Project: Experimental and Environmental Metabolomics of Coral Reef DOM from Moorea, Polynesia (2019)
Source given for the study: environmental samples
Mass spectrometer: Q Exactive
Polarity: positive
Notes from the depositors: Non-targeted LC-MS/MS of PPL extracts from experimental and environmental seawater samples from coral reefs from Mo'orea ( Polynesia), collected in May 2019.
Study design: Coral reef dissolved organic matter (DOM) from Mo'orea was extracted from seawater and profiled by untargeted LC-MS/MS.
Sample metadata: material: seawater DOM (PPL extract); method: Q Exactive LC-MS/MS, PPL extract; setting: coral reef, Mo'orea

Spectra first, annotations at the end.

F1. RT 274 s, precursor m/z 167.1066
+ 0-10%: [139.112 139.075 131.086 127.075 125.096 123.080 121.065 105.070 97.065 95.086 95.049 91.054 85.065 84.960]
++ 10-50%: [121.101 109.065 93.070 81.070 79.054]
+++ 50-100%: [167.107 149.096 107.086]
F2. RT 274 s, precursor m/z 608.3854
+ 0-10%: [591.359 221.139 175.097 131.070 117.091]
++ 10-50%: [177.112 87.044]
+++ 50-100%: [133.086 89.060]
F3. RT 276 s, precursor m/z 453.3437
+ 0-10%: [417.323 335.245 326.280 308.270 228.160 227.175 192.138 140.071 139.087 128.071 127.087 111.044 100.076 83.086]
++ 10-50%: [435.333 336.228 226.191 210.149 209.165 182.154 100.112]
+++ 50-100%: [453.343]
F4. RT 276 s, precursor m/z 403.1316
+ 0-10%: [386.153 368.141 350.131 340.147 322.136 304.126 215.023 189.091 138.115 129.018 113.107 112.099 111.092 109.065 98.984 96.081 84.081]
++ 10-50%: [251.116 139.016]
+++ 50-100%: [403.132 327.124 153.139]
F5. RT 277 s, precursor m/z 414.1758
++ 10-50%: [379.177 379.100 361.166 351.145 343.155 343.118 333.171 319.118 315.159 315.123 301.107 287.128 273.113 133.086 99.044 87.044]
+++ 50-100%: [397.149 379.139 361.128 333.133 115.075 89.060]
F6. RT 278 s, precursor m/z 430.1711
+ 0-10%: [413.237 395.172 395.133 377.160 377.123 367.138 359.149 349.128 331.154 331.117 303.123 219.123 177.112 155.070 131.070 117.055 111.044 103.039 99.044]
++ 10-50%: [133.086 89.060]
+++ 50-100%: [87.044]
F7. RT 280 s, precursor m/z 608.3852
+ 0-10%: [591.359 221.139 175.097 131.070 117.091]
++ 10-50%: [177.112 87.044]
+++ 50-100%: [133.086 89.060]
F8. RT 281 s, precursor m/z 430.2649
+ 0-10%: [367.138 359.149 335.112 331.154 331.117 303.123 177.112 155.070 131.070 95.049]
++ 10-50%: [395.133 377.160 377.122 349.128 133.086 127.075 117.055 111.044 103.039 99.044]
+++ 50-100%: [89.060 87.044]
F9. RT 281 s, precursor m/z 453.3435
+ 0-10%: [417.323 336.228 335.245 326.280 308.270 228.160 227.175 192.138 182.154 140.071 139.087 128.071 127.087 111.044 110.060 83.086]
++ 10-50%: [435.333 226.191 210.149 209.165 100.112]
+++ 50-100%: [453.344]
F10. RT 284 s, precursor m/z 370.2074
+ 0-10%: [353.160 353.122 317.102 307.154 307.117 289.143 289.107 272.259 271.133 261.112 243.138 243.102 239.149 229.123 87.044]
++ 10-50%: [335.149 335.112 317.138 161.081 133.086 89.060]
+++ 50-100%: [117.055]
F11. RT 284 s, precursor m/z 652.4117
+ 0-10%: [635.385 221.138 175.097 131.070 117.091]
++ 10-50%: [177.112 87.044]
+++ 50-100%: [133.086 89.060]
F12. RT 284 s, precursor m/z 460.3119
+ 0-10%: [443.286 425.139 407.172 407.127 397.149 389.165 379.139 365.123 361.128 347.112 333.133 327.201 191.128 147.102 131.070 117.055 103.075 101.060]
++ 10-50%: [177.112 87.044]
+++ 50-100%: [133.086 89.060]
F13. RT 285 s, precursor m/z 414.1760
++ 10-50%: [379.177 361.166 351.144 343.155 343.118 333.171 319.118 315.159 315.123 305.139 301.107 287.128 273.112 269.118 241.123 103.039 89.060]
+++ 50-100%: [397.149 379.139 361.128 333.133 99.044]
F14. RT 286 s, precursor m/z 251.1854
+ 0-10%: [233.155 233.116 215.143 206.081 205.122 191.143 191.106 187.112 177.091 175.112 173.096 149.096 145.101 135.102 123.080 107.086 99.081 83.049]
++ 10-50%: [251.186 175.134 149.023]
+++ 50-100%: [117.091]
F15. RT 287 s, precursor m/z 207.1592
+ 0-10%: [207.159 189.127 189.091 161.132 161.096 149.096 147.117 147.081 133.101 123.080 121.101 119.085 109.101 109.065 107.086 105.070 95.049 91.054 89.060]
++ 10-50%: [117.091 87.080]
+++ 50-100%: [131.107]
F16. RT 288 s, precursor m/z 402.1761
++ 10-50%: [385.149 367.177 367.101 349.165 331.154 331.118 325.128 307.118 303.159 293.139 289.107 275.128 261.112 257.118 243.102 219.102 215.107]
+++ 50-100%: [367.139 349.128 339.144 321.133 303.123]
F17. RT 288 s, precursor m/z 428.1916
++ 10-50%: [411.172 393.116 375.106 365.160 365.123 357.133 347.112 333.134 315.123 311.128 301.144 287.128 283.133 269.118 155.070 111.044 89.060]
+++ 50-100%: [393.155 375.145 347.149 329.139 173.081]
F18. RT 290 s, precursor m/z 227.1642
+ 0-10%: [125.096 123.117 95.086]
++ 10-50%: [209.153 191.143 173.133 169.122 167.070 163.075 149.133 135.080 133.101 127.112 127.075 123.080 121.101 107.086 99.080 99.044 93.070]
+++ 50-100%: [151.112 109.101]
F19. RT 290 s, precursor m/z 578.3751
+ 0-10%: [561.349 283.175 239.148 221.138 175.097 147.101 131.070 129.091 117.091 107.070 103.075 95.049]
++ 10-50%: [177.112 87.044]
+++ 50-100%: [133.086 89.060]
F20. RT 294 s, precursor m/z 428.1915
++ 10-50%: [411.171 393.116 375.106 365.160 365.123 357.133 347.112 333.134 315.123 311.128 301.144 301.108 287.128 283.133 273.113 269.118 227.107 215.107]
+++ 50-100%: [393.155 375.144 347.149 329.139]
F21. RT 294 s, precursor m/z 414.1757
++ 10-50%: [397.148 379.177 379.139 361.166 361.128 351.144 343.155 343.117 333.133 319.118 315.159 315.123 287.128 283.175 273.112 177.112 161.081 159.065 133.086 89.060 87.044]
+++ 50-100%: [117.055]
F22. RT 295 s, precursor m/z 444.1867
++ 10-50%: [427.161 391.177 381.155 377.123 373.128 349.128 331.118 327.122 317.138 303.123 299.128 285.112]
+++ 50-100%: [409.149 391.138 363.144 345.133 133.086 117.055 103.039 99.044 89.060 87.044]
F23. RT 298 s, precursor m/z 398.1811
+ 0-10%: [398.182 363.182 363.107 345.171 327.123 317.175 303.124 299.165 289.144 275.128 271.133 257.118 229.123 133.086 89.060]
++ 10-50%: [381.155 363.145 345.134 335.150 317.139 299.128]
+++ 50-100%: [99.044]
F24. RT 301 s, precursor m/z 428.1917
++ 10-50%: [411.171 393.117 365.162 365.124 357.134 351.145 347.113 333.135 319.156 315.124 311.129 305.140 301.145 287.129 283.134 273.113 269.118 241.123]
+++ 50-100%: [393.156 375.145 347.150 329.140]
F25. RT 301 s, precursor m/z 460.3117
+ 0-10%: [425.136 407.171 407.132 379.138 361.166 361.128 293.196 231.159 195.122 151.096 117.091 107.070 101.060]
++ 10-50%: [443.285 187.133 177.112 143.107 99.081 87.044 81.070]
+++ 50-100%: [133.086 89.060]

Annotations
F1 (167.1066): The ion is C10H15O2+.
F2 (608.3854): C26H54O14, [M+NH4]+: HO-PEG13-OH or an isomer (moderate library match). OCCOCCOCCOCCOCCOCCOCCOCCOCCOCCOCCOCCOCCO
F3 (453.3437): The ion is C24H45N4O4+.
F4 (403.1316): Not annotated.
F5 (414.1758): Ion C19H28NO9+, likely [M+NH4]+ of C19H24O9; structure open.
F6 (430.1711): Ion C19H28NO10+, likely [M+NH4]+ of C19H24O10; structure open.
F7 (608.3852): C26H54O14, [M+NH4]+: HO-PEG13-OH or an isomer (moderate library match). C(COCCOCCOCCOCCOCCOCCOCCO)OCCOCCOCCOCCOCCO
F8 (430.2649): Ion C18H40NO10+, likely [M+NH4]+ of C18H36O10; structure open.
F9 (453.3435): The ion is C24H45N4O4+. Likely class: Lactams.
F10 (370.2074): Ion C15H32NO9+, likely [M+NH4]+ of C15H28O9; structure open. Likely class: Carboxylic acids and derivatives.
Candidates for C15H28O9 [M+NH4]+, with the chance of each: COC(=O)CCOCCOCCOCCOCCOCC(=O)OC 5%; COC(=O)COCCOCCOCCOCCOCCOC(C)=O 5%; COC(=O)CCOCCOCCOCCOCCOCCC(=O)O 4%; none of these 86%
F11 (652.4117): Formula C28H58O15, ion [M+NH4]+. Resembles HO-PEG14-OH (C(CO)OCCOCCOCCOCCOCCOCCOCCOCCOCCOCCOCCOCCOCCO) but not peak for peak; possibly an isomer.
F12 (460.3119): Ion C20H46NO10+, likely [M+NH4]+ of C20H42O10; structure open. Likely class: Organooxygen compounds.
F13 (414.1760): Ion C19H28NO9+, likely [M+NH4]+ of C19H24O9; structure open.
F14 (251.1854): Ion C12H27O5+, likely [M+H]+ of C12H26O5; structure open. Likely class: Organooxygen compounds.
F15 (207.1592): Ion C10H23O4+, likely [M+H]+ of C10H22O4; structure open. Likely class: Organooxygen compounds.
Candidates for C10H22O4 [M+H]+, with the chance of each: COCC(C)OCC(C)OCC(C)O 16%; 3-[3-(3-methoxypropoxy)propoxy]propan-1-ol, COCCCOCCCOCCCO 4%; none of these 80%
F16 (402.1761): Ion C18H28NO9+, likely [M+NH4]+ of C18H24O9; structure open.
F17 (428.1916): Ion C20H30NO9+, likely [M+NH4]+ of C20H26O9; structure open.
F18 (227.1642): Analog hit: 7-methylidene-10-oxo-4-propan-2-ylundec-5-enoic acid | C=C(C=CC(CCC(=O)O)C(C)C)CCC(C)=O | [M+H]+ | delta -26.0157 | -C2H2. Formula C13H22O3, [M+H]+. The link is tentative.
F19 (578.3751): Ion C25H56NO13+, likely [M+NH4]+ of C25H52O13; structure open. Likely class: Organooxygen compounds.
Candidates for C25H52O13 [M+NH4]+, with the chance of each: COCCOCCOCCOCCOCCOCCOCCOCCOCCOCCOCCOCCO 30%; CC(O)COCCOCCOCCOCCOCCOCCOCCOCCOCCOCCOCCO 13%; OCCCOCCOCCOCCOCCOCCOCCOCCOCCOCCOCCOCCO (in silico) 4%; none of these 53%
F20 (428.1915): Ion C20H30NO9+, likely [M+NH4]+ of C20H26O9; structure open.
F21 (414.1757): Ion C19H28NO9+, likely [M+NH4]+ of C19H24O9; structure open.
F22 (444.1867): Ion C20H30NO10+, likely [M+NH4]+ of C20H26O10; structure open.
F23 (398.1811): Ion C19H28NO8+, likely [M+NH4]+ of C19H24O8; structure open.
F24 (428.1917): Ion C20H30NO9+, likely [M+NH4]+ of C20H26O9; structure open.
F25 (460.3117): Ion C20H46NO10+, likely [M+NH4]+ of C20H42O10; structure open.
